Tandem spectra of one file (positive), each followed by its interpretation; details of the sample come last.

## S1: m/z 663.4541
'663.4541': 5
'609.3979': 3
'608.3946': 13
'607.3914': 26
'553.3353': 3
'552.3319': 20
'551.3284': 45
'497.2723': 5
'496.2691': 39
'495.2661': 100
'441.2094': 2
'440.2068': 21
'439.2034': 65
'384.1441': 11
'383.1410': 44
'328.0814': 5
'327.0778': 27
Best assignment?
Putatively Tris(2,4-di-tert-butylphenyl)phosphate (C42H63O4P, [M+H]+): CC(C)(C)c1ccc(OP(=O)(Oc2ccc(C(C)(C)C)cc2C(C)(C)C)Oc2ccc(C(C)(C)C)cc2C(C)(C)C)c(C(C)(C)C)c1 No standard was run, so an isomer is possible. (Organic acids and derivatives / Organic phosphoric acids and derivatives). tR 354 s.
Assigned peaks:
- m/z 327.0778 C18H16O4P+
- m/z 383.1410 C22H24O4P+
- m/z 439.2034 C26H32O4P+
- m/z 495.2661 C30H40O4P+
- m/z 551.3284 C34H48O4P+
- m/z 607.3914 C38H56O4P+ (loss of C4H8)
- m/z 663.4541 precursor

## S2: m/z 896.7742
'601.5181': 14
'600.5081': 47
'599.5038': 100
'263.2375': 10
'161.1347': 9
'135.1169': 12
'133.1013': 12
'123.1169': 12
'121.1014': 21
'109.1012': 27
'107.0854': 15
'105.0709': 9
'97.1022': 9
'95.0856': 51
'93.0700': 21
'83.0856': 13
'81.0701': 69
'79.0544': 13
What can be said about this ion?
Lipid: TG 54:6 (C57H98O6, [M+NH4]+). tR 357 s.
Assigned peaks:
- m/z 79.0544 C6H7+
- m/z 81.0701 C6H9+
- m/z 83.0856 C6H11+
- m/z 93.0700 C7H9+
- m/z 95.0856 C7H11+
- m/z 97.1022 C7H13+
- m/z 105.0709 C8H9+
- m/z 107.0854 C8H11+
- m/z 109.1012 C8H13+
- m/z 121.1014 C9H13+
- m/z 123.1169 C9H15+
- m/z 133.1013 C10H13+
- m/z 135.1169 C10H15+
- m/z 263.2375 C18H31O+
- m/z 599.5038 C39H67O4+
- m/z 601.5181 C39H69O4+

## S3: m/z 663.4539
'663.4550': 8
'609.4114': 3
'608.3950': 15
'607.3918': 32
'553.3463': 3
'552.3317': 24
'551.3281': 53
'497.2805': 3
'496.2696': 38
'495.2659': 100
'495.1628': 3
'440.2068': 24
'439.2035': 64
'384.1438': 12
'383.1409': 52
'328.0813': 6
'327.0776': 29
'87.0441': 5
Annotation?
[M+H]+ of Tris(2,4-di-tert-butylphenyl)phosphate (C42H63O4P); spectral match. CC(C)(C)c1ccc(OP(=O)(Oc2ccc(C(C)(C)C)cc2C(C)(C)C)Oc2ccc(C(C)(C)C)cc2C(C)(C)C)c(C(C)(C)C)c1. Belongs to Organic phosphoric acids and derivatives. tR 360 s.
Assigned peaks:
- m/z 327.0776 C18H16O4P+
- m/z 383.1409 C22H24O4P+
- m/z 439.2035 C26H32O4P+
- m/z 495.2659 C30H40O4P+
- m/z 551.3281 C34H48O4P+
- m/z 607.3918 C38H56O4P+ (loss of C4H8)
- m/z 663.4550 precursor

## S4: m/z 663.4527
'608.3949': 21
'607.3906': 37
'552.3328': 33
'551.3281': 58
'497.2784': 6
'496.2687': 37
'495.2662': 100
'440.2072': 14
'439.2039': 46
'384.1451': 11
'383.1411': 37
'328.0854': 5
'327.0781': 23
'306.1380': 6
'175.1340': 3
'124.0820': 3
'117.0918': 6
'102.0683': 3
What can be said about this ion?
[M+H]+, C42H63O4P, CC(C)(C)c1ccc(OP(=O)(Oc2ccc(C(C)(C)C)cc2C(C)(C)C)Oc2ccc(C(C)(C)C)cc2C(C)(C)C)c(C(C)(C)C)c1, Tris(2,4-di-tert-butylphenyl)phosphate [level 2]. Compound class: Organic acids and derivatives > Organic phosphoric acids and derivatives. tR 366 s.
Assigned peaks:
- m/z 327.0781 C18H16O4P+
- m/z 383.1411 C22H24O4P+
- m/z 439.2039 C26H32O4P+
- m/z 495.2662 C30H40O4P+
- m/z 551.3281 C34H48O4P+
- m/z 607.3906 C38H56O4P+ (loss of C4H8)

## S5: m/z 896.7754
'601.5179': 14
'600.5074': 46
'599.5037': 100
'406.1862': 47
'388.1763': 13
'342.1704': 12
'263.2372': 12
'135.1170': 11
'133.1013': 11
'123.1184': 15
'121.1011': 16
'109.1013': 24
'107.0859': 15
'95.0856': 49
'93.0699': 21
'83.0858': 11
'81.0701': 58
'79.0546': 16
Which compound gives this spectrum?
triacylglycerol; TG 54:6; C57H98O6; [M+NH4]+. tR 369 s.
Assigned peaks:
- m/z 79.0546 C6H7+
- m/z 81.0701 C6H9+
- m/z 83.0858 C6H11+
- m/z 93.0699 C7H9+
- m/z 95.0856 C7H11+
- m/z 107.0859 C8H11+
- m/z 109.1013 C8H13+
- m/z 121.1011 C9H13+
- m/z 133.1013 C10H13+
- m/z 135.1170 C10H15+
- m/z 263.2372 C18H31O+
- m/z 342.1704 C20H24NO4+
- m/z 599.5037 C39H67O4+
- m/z 601.5179 C39H69O4+

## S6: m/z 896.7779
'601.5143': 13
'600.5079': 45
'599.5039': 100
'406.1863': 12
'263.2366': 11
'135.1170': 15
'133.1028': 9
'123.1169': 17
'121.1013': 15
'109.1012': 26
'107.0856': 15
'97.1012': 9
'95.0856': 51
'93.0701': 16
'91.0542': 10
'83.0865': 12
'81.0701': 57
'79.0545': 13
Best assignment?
C57H102NO6+; most likely C57H98O6 as [M+NH4]+. No structure assigned. Likely class: Glycerolipids. tR 375 s.
Assigned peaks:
- m/z 79.0545 C6H7+
- m/z 81.0701 C6H9+
- m/z 83.0865 C6H11+
- m/z 91.0542 C7H7+
- m/z 93.0701 C7H9+
- m/z 95.0856 C7H11+
- m/z 97.1012 C7H13+
- m/z 107.0856 C8H11+
- m/z 109.1012 C8H13+
- m/z 121.1013 C9H13+
- m/z 123.1169 C9H15+
- m/z 135.1170 C10H15+
- m/z 263.2366 C18H31O+
- m/z 599.5039 C39H67O4+

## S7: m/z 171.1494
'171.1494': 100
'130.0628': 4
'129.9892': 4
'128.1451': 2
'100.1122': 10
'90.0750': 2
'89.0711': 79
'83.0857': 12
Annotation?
C9H19N2O+; most likely C9H18N2O as [M+H]+. No structure assigned. tR 376 s.
Ranked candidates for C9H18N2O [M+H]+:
- 1-Cyclohexyl-3-ethylurea, CCNC(=O)NC1CCCCC1: 0.23
- 2-amino-N-cyclohexylpropanamide, CC(N)C(=O)NC1CCCCC1: 0.07
- something else: 0.70
Assigned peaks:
- m/z 83.0857 C6H11+ (loss of C3H8N2O)
- m/z 89.0711 C3H9N2O+ (loss of C6H10)
- m/z 100.1122 C6H14N+ (loss of C3H5NO)
- m/z 171.1494 precursor

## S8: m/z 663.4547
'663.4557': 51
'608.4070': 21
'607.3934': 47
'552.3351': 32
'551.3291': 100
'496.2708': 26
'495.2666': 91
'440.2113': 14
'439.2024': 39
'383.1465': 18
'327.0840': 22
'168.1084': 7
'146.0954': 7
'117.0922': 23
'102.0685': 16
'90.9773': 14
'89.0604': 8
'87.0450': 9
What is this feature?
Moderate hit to Tris(2,4-di-tert-butylphenyl)phosphate, c1c(C(C)(C)C)ccc(OP(=O)(Oc2ccc(C(C)(C)C)cc2C(C)(C)C)Oc2ccc(C(C)(C)C)cc2C(C)(C)C)c1C(C)(C)C; C42H63O4P as [M+H]+. The formula is firmer than the structure. Compound class: Organic phosphoric acids and derivatives. tR 380 s.
Assigned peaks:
- m/z 439.2024 C26H32O4P+
- m/z 440.2113 C26H33O4P+•
- m/z 495.2666 C30H40O4P+
- m/z 551.3291 C34H48O4P+
- m/z 607.3934 C38H56O4P+ (loss of C4H8)
- m/z 663.4557 precursor

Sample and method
Organism: Zea mays
MS platform: Q-Exactive
Preparation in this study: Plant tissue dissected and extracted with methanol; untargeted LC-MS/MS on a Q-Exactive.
Material: corn plant tissue
Extract: methanol
Treatment: untreated control
Study: Corn-Bacillus Interaction V
Keywords: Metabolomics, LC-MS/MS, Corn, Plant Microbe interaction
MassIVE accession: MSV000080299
